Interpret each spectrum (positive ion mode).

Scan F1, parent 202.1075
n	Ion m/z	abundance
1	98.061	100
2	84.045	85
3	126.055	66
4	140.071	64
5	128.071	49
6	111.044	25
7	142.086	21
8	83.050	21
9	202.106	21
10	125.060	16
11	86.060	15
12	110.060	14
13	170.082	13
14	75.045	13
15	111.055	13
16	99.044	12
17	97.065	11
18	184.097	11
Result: The ion is C9H16NO4+. Retention time: 1.6 min.
Peaks:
m/z 202.106 C9H16NO4+ (precursor)
m/z 184.097 C9H14NO3+ loss of H2O
m/z 170.082 C8H12NO3+ loss of CH4O
m/z 142.086 C7H12NO2+ loss of C2H4O2
m/z 140.071 C7H10NO2+ loss of C2H6O2
m/z 128.071 C6H10NO2+ loss of C3H6O2
m/z 126.055 C6H8NO2+ loss of C3H8O2
m/z 125.060 C7H9O2+ loss of C2H7NO2
m/z 111.044 C6H7O2+ loss of C3H9NO2
m/z 110.060 C6H8NO+ loss of C3H8O3
m/z 99.044 C5H7O2+
m/z 98.061 C5H8NO+
m/z 97.065 C6H9O+
m/z 86.060 C4H8NO+
m/z 84.045 C4H6NO+
m/z 83.050 C5H7O+
m/z 75.045 C3H7O2+

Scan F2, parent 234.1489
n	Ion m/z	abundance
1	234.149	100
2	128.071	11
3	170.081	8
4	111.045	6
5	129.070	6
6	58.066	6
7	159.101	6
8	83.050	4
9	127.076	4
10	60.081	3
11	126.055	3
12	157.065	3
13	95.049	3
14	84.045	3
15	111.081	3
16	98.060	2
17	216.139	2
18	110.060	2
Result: The ion is C14H20NO2+. Retention time: 1.7 min.
Peaks:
m/z 234.149 C14H20NO2+ (precursor)
m/z 216.139 C14H18NO+ loss of H2O
m/z 157.065 C11H9O+ loss of C3H11NO
m/z 129.070 C10H9+
m/z 128.071 C6H10NO2+
m/z 127.076 C7H11O2+
m/z 126.055 C6H8NO2+
m/z 111.081 C7H11O+
m/z 111.045 C6H7O2+
m/z 110.060 C6H8NO+
m/z 98.060 C5H8NO+
m/z 95.049 C6H7O+
m/z 84.045 C4H6NO+
m/z 83.050 C5H7O+
m/z 60.081 C3H10N+
m/z 58.066 C3H8N+

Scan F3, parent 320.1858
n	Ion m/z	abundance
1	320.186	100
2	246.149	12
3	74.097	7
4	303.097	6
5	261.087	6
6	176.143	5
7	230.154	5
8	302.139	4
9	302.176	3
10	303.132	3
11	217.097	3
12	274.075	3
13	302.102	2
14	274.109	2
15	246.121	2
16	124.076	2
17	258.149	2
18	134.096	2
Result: The ion is C18H26NO4+. Retention time: 1.7 min.
Peaks:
m/z 320.186 C18H26NO4+ (precursor)
m/z 302.176 C18H24NO3+ loss of H2O
m/z 258.149 C16H20NO2+ loss of C2H6O2
m/z 246.149 C15H20NO2+ loss of C3H6O2
m/z 230.154 C15H20NO+ loss of C3H6O3
m/z 176.143 C12H18N+
m/z 134.096 C9H12N+
m/z 124.076 C7H10NO+
m/z 74.097 C4H12N+

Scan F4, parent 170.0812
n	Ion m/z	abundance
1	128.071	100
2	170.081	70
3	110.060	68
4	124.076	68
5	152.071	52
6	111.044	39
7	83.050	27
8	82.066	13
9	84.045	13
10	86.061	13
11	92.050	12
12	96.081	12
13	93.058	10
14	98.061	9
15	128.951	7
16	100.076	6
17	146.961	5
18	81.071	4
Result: The ion is C8H12NO3+. Retention time: 1.7 min.
Peaks:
m/z 170.081 C8H12NO3+ (precursor)
m/z 152.071 C8H10NO2+ loss of H2O
m/z 128.071 C6H10NO2+ loss of C2H2O
m/z 124.076 C7H10NO+ loss of CH2O2
m/z 111.044 C6H7O2+ loss of C2H5NO
m/z 110.060 C6H8NO+ loss of C2H4O2
m/z 100.076 C5H10NO+ loss of C3H2O2
m/z 98.061 C5H8NO+ loss of C3H4O2
m/z 96.081 C6H10N+ loss of C2H2O3
m/z 92.050 C6H6N+ loss of C2H6O3
m/z 86.061 C4H8NO+ loss of C4H4O2
m/z 84.045 C4H6NO+ loss of C4H6O2
m/z 83.050 C5H7O+ loss of C3H5NO2
m/z 82.066 C5H8N+ loss of C3H4O3
m/z 81.071 C6H9+ loss of C2H3NO3

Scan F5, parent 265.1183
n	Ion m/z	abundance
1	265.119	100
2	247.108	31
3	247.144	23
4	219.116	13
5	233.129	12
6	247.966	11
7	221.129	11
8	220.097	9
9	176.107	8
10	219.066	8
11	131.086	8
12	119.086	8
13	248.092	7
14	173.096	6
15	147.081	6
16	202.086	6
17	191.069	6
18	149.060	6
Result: The ion is C13H17N2O4+. Retention time: 1.7 min.
Peaks:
m/z 265.119 C13H17N2O4+ (precursor)
m/z 248.092 C13H14NO4+ loss of NH3
m/z 247.108 C13H15N2O3+ loss of H2O
m/z 221.129 C12H17N2O2+ loss of CO2
m/z 220.097 C12H14NO3+ loss of CH3NO
m/z 219.066 C12H11O4+ loss of CH6N2
m/z 202.086 C12H12NO2+ loss of CH5NO2
m/z 176.107 C11H14NO+ loss of C2H3NO3
m/z 173.096 C12H13O+ loss of CH4N2O3
m/z 149.060 C9H9O2+
m/z 147.081 C10H11O+
m/z 131.086 C10H11+
m/z 119.086 C9H11+

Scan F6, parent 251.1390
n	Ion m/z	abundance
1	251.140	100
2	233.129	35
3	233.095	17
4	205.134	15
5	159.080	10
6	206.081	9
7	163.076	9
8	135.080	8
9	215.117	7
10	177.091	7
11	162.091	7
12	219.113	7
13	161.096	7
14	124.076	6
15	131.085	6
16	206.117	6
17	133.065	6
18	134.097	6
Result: The ion is C13H19N2O3+. Retention time: 1.8 min.
Peaks:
m/z 251.140 C13H19N2O3+ (precursor)
m/z 233.129 C13H17N2O2+ loss of H2O
m/z 219.113 C12H15N2O2+ loss of CH4O
m/z 206.117 C12H16NO2+ loss of CH3NO
m/z 206.081 C11H12NO3+ loss of C2H7N
m/z 205.134 C12H17N2O+ loss of CH2O2
m/z 177.091 C11H13O2+ loss of C2H6N2O
m/z 163.076 C10H11O2+ loss of C3H8N2O
m/z 162.091 C10H12NO+ loss of C3H7NO2
m/z 161.096 C11H13O+ loss of C2H6N2O2
m/z 159.080 C11H11O+ loss of C2H8N2O2
m/z 135.080 C9H11O+
m/z 134.097 C9H12N+
m/z 133.065 C9H9O+
m/z 131.085 C10H11+
m/z 124.076 C7H10NO+

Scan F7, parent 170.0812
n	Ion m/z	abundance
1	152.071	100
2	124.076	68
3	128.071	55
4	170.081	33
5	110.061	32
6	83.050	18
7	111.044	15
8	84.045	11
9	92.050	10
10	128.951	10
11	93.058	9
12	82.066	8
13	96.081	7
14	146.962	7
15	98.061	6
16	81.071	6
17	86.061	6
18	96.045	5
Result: The ion is C8H12NO3+. Retention time: 1.8 min.
Peaks:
m/z 170.081 C8H12NO3+ (precursor)
m/z 152.071 C8H10NO2+ loss of H2O
m/z 128.071 C6H10NO2+ loss of C2H2O
m/z 124.076 C7H10NO+ loss of CH2O2
m/z 111.044 C6H7O2+ loss of C2H5NO
m/z 110.061 C6H8NO+ loss of C2H4O2
m/z 98.061 C5H8NO+ loss of C3H4O2
m/z 96.081 C6H10N+ loss of C2H2O3
m/z 96.045 C5H6NO+ loss of C3H6O2
m/z 92.050 C6H6N+ loss of C2H6O3
m/z 86.061 C4H8NO+ loss of C4H4O2
m/z 84.045 C4H6NO+ loss of C4H6O2
m/z 83.050 C5H7O+ loss of C3H5NO2
m/z 82.066 C5H8N+ loss of C3H4O3
m/z 81.071 C6H9+ loss of C2H3NO3

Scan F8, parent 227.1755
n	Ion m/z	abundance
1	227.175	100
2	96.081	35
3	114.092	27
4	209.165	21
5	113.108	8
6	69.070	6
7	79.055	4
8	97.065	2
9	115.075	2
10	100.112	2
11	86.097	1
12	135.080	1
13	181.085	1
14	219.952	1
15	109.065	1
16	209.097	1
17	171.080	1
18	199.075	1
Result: The ion is C12H23N2O2+. Retention time: 1.9 min.
Peaks:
m/z 227.175 C12H23N2O2+ (precursor)
m/z 209.165 C12H21N2O+ loss of H2O
m/z 115.075 C6H11O2+
m/z 114.092 C6H12NO+
m/z 113.108 C6H13N2+
m/z 100.112 C6H14N+
m/z 97.065 C6H9O+
m/z 96.081 C6H10N+
m/z 79.055 C6H7+
m/z 69.070 C5H9+

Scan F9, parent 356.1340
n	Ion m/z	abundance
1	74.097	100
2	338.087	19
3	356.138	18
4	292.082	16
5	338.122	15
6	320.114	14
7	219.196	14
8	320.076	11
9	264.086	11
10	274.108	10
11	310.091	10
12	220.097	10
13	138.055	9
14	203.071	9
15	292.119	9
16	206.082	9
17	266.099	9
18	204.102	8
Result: The ion is C16H22NO8+. Retention time: 1.9 min.
Peaks:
m/z 356.138 C16H22NO8+ (precursor)
m/z 320.114 C16H18NO6+ loss of 2 H2O
m/z 292.119 C15H18NO5+ loss of CH2O2 + H2O
m/z 292.082 C14H14NO6+ loss of C2H8O2
m/z 274.108 C15H16NO4+ loss of CH6O4
m/z 220.097 C12H14NO3+
m/z 206.082 C11H12NO3+
m/z 204.102 C12H14NO2+
m/z 203.071 C12H11O3+
m/z 138.055 C7H8NO2+
m/z 74.097 C4H12N+

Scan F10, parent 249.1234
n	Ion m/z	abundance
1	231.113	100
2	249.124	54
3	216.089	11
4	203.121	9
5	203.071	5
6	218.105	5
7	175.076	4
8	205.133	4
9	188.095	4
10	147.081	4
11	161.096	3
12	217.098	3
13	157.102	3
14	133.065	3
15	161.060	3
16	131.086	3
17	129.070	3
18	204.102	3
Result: The ion is C13H17N2O3+. Retention time: 1.9 min.
Peaks:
m/z 249.124 C13H17N2O3+ (precursor)
m/z 231.113 C13H15N2O2+ loss of H2O
m/z 216.089 C12H12N2O2+•
m/z 203.071 C12H11O3+ loss of CH6N2
m/z 175.076 C11H11O2+ loss of C2H6N2O

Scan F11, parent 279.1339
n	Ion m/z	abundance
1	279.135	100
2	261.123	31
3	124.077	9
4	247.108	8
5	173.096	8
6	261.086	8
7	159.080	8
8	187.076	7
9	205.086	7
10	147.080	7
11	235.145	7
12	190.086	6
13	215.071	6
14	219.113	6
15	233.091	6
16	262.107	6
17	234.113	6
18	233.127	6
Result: The ion is C14H19N2O4+. Retention time: 1.9 min.
Peaks:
m/z 279.135 C14H19N2O4+ (precursor)
m/z 261.123 C14H17N2O3+ loss of H2O
m/z 247.108 C13H15N2O3+ loss of CH4O
m/z 235.145 C13H19N2O2+ loss of CO2
m/z 234.113 C13H16NO3+ loss of CH3NO
m/z 219.113 C12H15N2O2+ loss of C2H4O2
m/z 215.071 C13H11O3+ loss of CH8N2O
m/z 205.086 C12H13O3+ loss of C2H6N2O
m/z 187.076 C12H11O2+ loss of C2H8N2O2
m/z 173.096 C12H13O+
m/z 159.080 C11H11O+
m/z 147.080 C10H11O+
m/z 124.077 C7H10NO+

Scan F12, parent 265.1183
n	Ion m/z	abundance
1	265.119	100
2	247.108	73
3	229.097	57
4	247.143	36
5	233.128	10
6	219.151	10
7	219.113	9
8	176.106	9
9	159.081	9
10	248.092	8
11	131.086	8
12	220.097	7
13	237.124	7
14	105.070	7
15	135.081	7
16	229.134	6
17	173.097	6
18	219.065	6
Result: The ion is C13H17N2O4+. Retention time: 1.9 min.
Peaks:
m/z 265.119 C13H17N2O4+ (precursor)
m/z 248.092 C13H14NO4+ loss of NH3
m/z 247.108 C13H15N2O3+ loss of H2O
m/z 237.124 C12H17N2O3+ loss of CO
m/z 229.097 C13H13N2O2+ loss of 2 H2O
m/z 220.097 C12H14NO3+ loss of CH3NO
m/z 219.113 C12H15N2O2+ loss of CH2O2
m/z 219.065 C12H11O4+ loss of CH6N2
m/z 173.097 C12H13O+ loss of CH4N2O3
m/z 159.081 C11H11O+
m/z 135.081 C9H11O+
m/z 131.086 C10H11+
m/z 105.070 C8H9+

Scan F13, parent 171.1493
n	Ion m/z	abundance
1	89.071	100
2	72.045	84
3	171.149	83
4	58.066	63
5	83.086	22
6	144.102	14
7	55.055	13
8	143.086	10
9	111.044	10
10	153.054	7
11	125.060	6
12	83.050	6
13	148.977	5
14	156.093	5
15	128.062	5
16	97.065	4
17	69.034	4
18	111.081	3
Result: Likely formula C9H18N2O ([M+H]+, ion C9H19N2O+). Retention time: 1.9 min.
Peaks:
m/z 171.149 C9H19N2O+ (precursor)
m/z 97.065 C6H9O+ loss of C3H10N2
m/z 89.071 C3H9N2O+ loss of C6H10
m/z 83.086 C6H11+ loss of C3H8N2O
m/z 83.050 C5H7O+ loss of C4H12N2
m/z 72.045 C3H6NO+ loss of C6H13N
m/z 58.066 C3H8N+
m/z 55.055 C4H7+
Possible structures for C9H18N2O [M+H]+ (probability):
3-Cyclohexyl-1,1-dimethylurea, CN(C)C(=O)NC1CCCCC1, p=0.43
something else, p=0.57

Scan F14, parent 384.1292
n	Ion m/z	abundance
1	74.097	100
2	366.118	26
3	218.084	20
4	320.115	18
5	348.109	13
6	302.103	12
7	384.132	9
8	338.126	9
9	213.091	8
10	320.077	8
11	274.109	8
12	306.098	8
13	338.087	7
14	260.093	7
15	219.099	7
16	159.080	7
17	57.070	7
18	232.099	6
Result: Ion formula probably C17H22NO9+. Retention time: 2.0 min.
Peaks:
m/z 384.132 C17H22NO9+ (precursor)
m/z 348.109 C17H18NO7+ loss of 2 H2O
m/z 338.087 C15H16NO8+ loss of C2H6O
m/z 320.115 C16H18NO6+ loss of CH2O2 + H2O
m/z 320.077 C15H14NO7+ loss of C2H8O2
m/z 306.098 C15H16NO6+ loss of C2H6O3
m/z 302.103 C16H16NO5+ loss of CH6O4
m/z 260.093 C14H14NO4+
m/z 213.091 C14H13O2+
m/z 159.080 C11H11O+
m/z 74.097 C4H12N+
m/z 57.070 C4H9+

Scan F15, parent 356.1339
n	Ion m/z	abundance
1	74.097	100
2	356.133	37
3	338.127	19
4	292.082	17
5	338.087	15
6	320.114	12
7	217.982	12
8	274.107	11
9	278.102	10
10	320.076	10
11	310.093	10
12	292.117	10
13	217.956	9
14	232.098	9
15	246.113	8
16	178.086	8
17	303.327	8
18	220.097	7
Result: The ion is C16H22NO8+. Retention time: 2.0 min.
Peaks:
m/z 356.133 C16H22NO8+ (precursor)
m/z 320.114 C16H18NO6+ loss of 2 H2O
m/z 310.093 C14H16NO7+ loss of C2H6O
m/z 292.082 C14H14NO6+ loss of C2H8O2
m/z 246.113 C14H16NO3+
m/z 232.098 C13H14NO3+
m/z 220.097 C12H14NO3+
m/z 178.086 C10H12NO2+
m/z 74.097 C4H12N+

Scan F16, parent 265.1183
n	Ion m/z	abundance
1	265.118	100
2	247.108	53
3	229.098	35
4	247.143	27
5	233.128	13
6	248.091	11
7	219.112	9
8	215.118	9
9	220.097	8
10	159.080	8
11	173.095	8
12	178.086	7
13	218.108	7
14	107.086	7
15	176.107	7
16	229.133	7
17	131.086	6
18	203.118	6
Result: The ion is C13H17N2O4+. Retention time: 2.0 min.
Peaks:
m/z 265.118 C13H17N2O4+ (precursor)
m/z 247.108 C13H15N2O3+ loss of H2O
m/z 229.098 C13H13N2O2+ loss of 2 H2O
m/z 220.097 C12H14NO3+ loss of CH3NO
m/z 203.118 C12H15N2O+ loss of CH2O3
m/z 178.086 C10H12NO2+ loss of C3H5NO2
m/z 176.107 C11H14NO+ loss of C2H3NO3
m/z 159.080 C11H11O+
m/z 131.086 C10H11+
m/z 107.086 C8H11+

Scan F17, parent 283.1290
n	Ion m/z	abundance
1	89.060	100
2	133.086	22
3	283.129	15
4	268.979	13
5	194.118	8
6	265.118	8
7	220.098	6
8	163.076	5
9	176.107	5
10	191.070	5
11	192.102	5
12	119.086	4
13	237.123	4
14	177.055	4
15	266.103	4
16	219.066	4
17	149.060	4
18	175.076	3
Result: The ion is C13H19N2O5+. Retention time: 2.1 min.
Peaks:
m/z 283.129 C13H19N2O5+ (precursor)
m/z 265.118 C13H17N2O4+ loss of H2O
m/z 237.123 C12H17N2O3+ loss of CH2O2
m/z 220.098 C12H14NO3+ loss of CH5NO2
m/z 194.118 C11H16NO2+ loss of C2H3NO3
m/z 192.102 C11H14NO2+ loss of C2H5NO3
m/z 191.070 C11H11O3+ loss of C2H8N2O2
m/z 177.055 C10H9O3+
m/z 176.107 C11H14NO+
m/z 163.076 C10H11O2+
m/z 133.086 C6H13O3+
m/z 119.086 C9H11+
m/z 89.060 C4H9O2+

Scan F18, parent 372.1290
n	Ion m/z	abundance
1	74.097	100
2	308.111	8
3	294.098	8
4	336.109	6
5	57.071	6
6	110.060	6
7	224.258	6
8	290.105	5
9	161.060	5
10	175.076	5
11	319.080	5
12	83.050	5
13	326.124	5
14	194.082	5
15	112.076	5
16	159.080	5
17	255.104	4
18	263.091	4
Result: Ion formula probably C16H22NO9+. Retention time: 2.1 min.
Peaks:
m/z 336.109 C16H18NO7+ loss of 2 H2O
m/z 326.124 C15H20NO7+ loss of CH2O2
m/z 294.098 C14H16NO6+ loss of C2H6O3
m/z 194.082 C10H12NO3+
m/z 175.076 C11H11O2+
m/z 161.060 C10H9O2+
m/z 159.080 C11H11O+
m/z 112.076 C6H10NO+
m/z 110.060 C6H8NO+
m/z 83.050 C5H7O+
m/z 74.097 C4H12N+
m/z 57.071 C4H9+

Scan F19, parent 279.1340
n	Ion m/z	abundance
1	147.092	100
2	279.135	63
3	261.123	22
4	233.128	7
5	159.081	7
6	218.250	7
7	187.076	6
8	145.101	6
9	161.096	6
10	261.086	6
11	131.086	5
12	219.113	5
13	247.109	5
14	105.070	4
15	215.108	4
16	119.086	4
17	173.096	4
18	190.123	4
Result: The ion is C14H19N2O4+. Retention time: 2.1 min.
Peaks:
m/z 279.135 C14H19N2O4+ (precursor)
m/z 247.109 C13H15N2O3+ loss of CH4O
m/z 219.113 C12H15N2O2+ loss of C2H4O2
m/z 190.123 C12H16NO+ loss of C2H3NO3
m/z 187.076 C12H11O2+ loss of C2H8N2O2
m/z 173.096 C12H13O+
m/z 161.096 C11H13O+
m/z 159.081 C11H11O+
m/z 147.092 C9H11N2+
m/z 145.101 C11H13+
m/z 131.086 C10H11+
m/z 119.086 C9H11+
m/z 105.070 C8H9+

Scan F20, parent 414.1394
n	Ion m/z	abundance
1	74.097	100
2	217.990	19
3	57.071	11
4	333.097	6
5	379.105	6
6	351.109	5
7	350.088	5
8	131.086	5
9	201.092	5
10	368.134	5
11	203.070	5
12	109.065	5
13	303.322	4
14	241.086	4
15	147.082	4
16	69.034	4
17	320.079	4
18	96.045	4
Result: C19H23ClF2N3O3+ fits the precursor and fragments; [M+H]+ of C19H22ClF2N3O3. Structure not assigned. Retention time: 2.2 min.
Peaks:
m/z 368.134 C18H21ClF2N3O+ loss of CH2O2
m/z 351.109 C18H18ClF2N2O+ loss of CH5NO2
m/z 350.088 C17H15ClF2N3O+ loss of C2H8O2
m/z 333.097 C18H16ClF2N2+ loss of CH7NO3
m/z 241.086 C15H13O3+
m/z 217.990 C7H4ClFN2O3+•
m/z 203.070 C12H11O3+
m/z 201.092 C13H13O2+
m/z 131.086 C10H11+
m/z 96.045 C5H6NO+
m/z 74.097 C4H12N+
m/z 69.034 C4H5O+
m/z 57.071 C4H9+

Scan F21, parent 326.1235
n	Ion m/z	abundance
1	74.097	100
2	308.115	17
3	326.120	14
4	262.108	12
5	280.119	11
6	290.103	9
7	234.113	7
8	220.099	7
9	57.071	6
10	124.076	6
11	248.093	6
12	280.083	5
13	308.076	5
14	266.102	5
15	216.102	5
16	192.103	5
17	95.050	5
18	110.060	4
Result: Likely formula C15H19NO7 ([M+H]+, ion C15H20NO7+). Retention time: 2.2 min.
Peaks:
m/z 308.115 C15H18NO6+ loss of H2O
m/z 290.103 C15H16NO5+ loss of 2 H2O
m/z 280.119 C14H18NO5+ loss of CH2O2
m/z 280.083 C13H14NO6+ loss of C2H6O
m/z 266.102 C13H16NO5+ loss of C2H4O2
m/z 262.108 C14H16NO4+ loss of CH2O2 + H2O
m/z 248.093 C13H14NO4+ loss of C2H6O3
m/z 234.113 C13H16NO3+ loss of C2H4O4
m/z 216.102 C13H14NO2+
m/z 192.103 C11H14NO2+
m/z 124.076 C7H10NO+
m/z 110.060 C6H8NO+
m/z 95.050 C6H7O+
m/z 74.097 C4H12N+
m/z 57.071 C4H9+

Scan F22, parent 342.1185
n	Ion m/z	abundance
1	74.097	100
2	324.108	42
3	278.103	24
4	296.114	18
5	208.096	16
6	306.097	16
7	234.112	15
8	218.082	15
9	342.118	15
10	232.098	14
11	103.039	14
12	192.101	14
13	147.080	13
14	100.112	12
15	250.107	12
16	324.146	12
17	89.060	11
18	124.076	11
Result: Likely formula C15H19NO8 ([M+H]+, ion C15H20NO8+). Retention time: 2.2 min.
Peaks:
m/z 342.118 C15H20NO8+ (precursor)
m/z 324.108 C15H18NO7+ loss of H2O
m/z 296.114 C14H18NO6+ loss of CH2O2
m/z 278.103 C14H16NO5+ loss of CH2O2 + H2O
m/z 250.107 C13H16NO4+ loss of C2H4O4
m/z 232.098 C13H14NO3+
m/z 218.082 C12H12NO3+
m/z 147.080 C10H11O+
m/z 124.076 C7H10NO+
m/z 103.039 C4H7O3+
m/z 100.112 C6H14N+
m/z 89.060 C4H9O2+
m/z 74.097 C4H12N+

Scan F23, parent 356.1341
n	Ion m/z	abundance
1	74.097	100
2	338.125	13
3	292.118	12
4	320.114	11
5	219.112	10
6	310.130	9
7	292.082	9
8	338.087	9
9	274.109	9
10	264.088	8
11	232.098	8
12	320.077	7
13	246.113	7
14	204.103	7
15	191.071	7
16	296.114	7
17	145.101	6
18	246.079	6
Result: The ion is C16H22NO8+. Retention time: 2.4 min.
Peaks:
m/z 320.114 C16H18NO6+ loss of 2 H2O
m/z 310.130 C15H20NO6+ loss of CH2O2
m/z 296.114 C14H18NO6+ loss of C2H4O2
m/z 292.118 C15H18NO5+ loss of CH2O2 + H2O
m/z 292.082 C14H14NO6+ loss of C2H8O2
m/z 274.109 C15H16NO4+ loss of CH6O4
m/z 264.088 C13H14NO5+ loss of C3H8O3
m/z 246.113 C14H16NO3+
m/z 232.098 C13H14NO3+
m/z 204.103 C12H14NO2+
m/z 191.071 C11H11O3+
m/z 145.101 C11H13+
m/z 74.097 C4H12N+

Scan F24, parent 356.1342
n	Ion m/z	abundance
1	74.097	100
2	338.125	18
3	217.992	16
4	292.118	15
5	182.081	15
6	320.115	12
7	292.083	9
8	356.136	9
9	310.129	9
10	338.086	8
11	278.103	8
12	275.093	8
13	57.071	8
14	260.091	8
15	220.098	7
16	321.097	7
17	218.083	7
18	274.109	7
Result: The ion is C16H22NO8+. Retention time: 2.5 min.
Peaks:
m/z 356.136 C16H22NO8+ (precursor)
m/z 338.125 C16H20NO7+ loss of H2O
m/z 310.129 C15H20NO6+ loss of CH2O2
m/z 292.118 C15H18NO5+ loss of CH2O2 + H2O
m/z 292.083 C14H14NO6+ loss of C2H8O2
m/z 278.103 C14H16NO5+ loss of C2H6O3
m/z 275.093 C15H15O5+ loss of CH7NO3
m/z 274.109 C15H16NO4+ loss of CH6O4
m/z 220.098 C12H14NO3+
m/z 218.083 C12H12NO3+
m/z 182.081 C9H12NO3+
m/z 74.097 C4H12N+
m/z 57.071 C4H9+

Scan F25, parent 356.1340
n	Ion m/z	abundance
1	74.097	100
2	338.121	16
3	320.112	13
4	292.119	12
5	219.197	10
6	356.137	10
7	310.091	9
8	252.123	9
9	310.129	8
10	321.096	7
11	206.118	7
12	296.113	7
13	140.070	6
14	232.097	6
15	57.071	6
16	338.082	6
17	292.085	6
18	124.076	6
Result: The ion is C16H22NO8+. Retention time: 2.6 min.
Peaks:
m/z 356.137 C16H22NO8+ (precursor)
m/z 310.129 C15H20NO6+ loss of CH2O2
m/z 292.119 C15H18NO5+ loss of CH2O2 + H2O
m/z 232.097 C13H14NO3+
m/z 206.118 C12H16NO2+
m/z 140.070 C7H10NO2+
m/z 124.076 C7H10NO+
m/z 74.097 C4H12N+
m/z 57.071 C4H9+

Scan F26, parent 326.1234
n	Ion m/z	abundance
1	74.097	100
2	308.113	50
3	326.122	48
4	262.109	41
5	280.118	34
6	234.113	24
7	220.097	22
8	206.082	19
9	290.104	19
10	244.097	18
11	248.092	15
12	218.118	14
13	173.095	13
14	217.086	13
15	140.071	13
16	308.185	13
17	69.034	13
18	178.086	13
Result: Likely formula C15H19NO7 ([M+H]+, ion C15H20NO7+). Retention time: 2.6 min.
Peaks:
m/z 326.122 C15H20NO7+ (precursor)
m/z 308.113 C15H18NO6+ loss of H2O
m/z 290.104 C15H16NO5+ loss of 2 H2O
m/z 280.118 C14H18NO5+ loss of CH2O2
m/z 262.109 C14H16NO4+ loss of CH2O2 + H2O
m/z 248.092 C13H14NO4+ loss of C2H6O3
m/z 244.097 C14H14NO3+ loss of CH6O4
m/z 234.113 C13H16NO3+ loss of C2H4O4
m/z 220.097 C12H14NO3+
m/z 218.118 C13H16NO2+
m/z 217.086 C13H13O3+
m/z 206.082 C11H12NO3+
m/z 178.086 C10H12NO2+
m/z 140.071 C7H10NO2+
m/z 74.097 C4H12N+
m/z 69.034 C4H5O+

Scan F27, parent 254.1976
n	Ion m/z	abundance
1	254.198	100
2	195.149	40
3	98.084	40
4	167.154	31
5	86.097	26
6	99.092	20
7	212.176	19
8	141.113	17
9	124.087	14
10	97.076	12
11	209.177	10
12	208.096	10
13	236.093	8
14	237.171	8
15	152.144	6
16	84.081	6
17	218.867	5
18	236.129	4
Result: Ion formula probably C12H24N5O+. Retention time: 2.6 min.
Peaks:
m/z 254.198 C12H24N5O+ (precursor)
m/z 237.171 C12H21N4O+ loss of NH3
m/z 212.176 C11H22N3O+ loss of CH2N2
m/z 209.177 C11H21N4+ loss of CH3NO
m/z 195.149 C11H19N2O+ loss of CH5N3
m/z 167.154 C10H19N2+ loss of C2H5N3O
m/z 152.144 C10H18N+
m/z 141.113 C6H13N4+
m/z 124.087 C6H10N3+
m/z 99.092 C5H11N2+
m/z 97.076 C5H9N2+
m/z 86.097 C5H12N+
m/z 84.081 C5H10N+

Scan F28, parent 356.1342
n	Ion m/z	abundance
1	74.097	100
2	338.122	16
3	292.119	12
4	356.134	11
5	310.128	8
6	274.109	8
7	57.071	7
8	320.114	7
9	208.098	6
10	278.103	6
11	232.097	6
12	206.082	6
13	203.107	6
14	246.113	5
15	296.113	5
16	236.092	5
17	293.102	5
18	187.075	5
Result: The ion is C16H22NO8+. Retention time: 2.7 min.
Peaks:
m/z 356.134 C16H22NO8+ (precursor)
m/z 320.114 C16H18NO6+ loss of 2 H2O
m/z 296.113 C14H18NO6+ loss of C2H4O2
m/z 292.119 C15H18NO5+ loss of CH2O2 + H2O
m/z 278.103 C14H16NO5+ loss of C2H6O3
m/z 274.109 C15H16NO4+ loss of CH6O4
m/z 246.113 C14H16NO3+
m/z 236.092 C12H14NO4+
m/z 232.097 C13H14NO3+
m/z 208.098 C11H14NO3+
m/z 206.082 C11H12NO3+
m/z 203.107 C13H15O2+
m/z 74.097 C4H12N+
m/z 57.071 C4H9+

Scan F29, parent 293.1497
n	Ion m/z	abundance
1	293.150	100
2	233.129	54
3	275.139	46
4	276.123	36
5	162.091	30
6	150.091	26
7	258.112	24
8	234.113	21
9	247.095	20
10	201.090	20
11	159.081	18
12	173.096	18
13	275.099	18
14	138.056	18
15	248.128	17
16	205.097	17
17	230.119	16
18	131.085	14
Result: The ion is C15H21N2O4+. Retention time: 2.7 min.
Peaks:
m/z 293.150 C15H21N2O4+ (precursor)
m/z 276.123 C15H18NO4+ loss of NH3
m/z 248.128 C14H18NO3+ loss of CH3NO
m/z 234.113 C13H16NO3+ loss of C2H5NO
m/z 233.129 C13H17N2O2+ loss of C2H4O2
m/z 230.119 C14H16NO2+ loss of CH5NO2
m/z 173.096 C12H13O+
m/z 162.091 C10H12NO+
m/z 159.081 C11H11O+
m/z 150.091 C9H12NO+
m/z 138.056 C7H8NO2+
m/z 131.085 C10H11+
Possible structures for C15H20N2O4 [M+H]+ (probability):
Bripiodionen, CC(C)C1OC(=C2C(=O)C(CC(N)=O)N=C2O)C=CC1C, p=0.11
Epiderstatin, CC1CC(C)C(O)=NC1=CC(=O)CC1CC(=O)N=C(O)C1, p=0.11
something else, p=0.78

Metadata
Source given for the study: environmental samples
Instrument: Q Exactive HF
Preparation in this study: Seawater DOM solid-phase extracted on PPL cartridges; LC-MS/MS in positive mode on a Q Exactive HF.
Material: seawater dissolved organic matter
Extract: PPL solid-phase extraction
Setting: ocean cast 12
Method: LC-MS/MS positive mode, Q Exactive HF
Dataset: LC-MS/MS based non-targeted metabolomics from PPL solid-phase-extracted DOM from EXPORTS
Keywords: DOM, LC-MS/MS
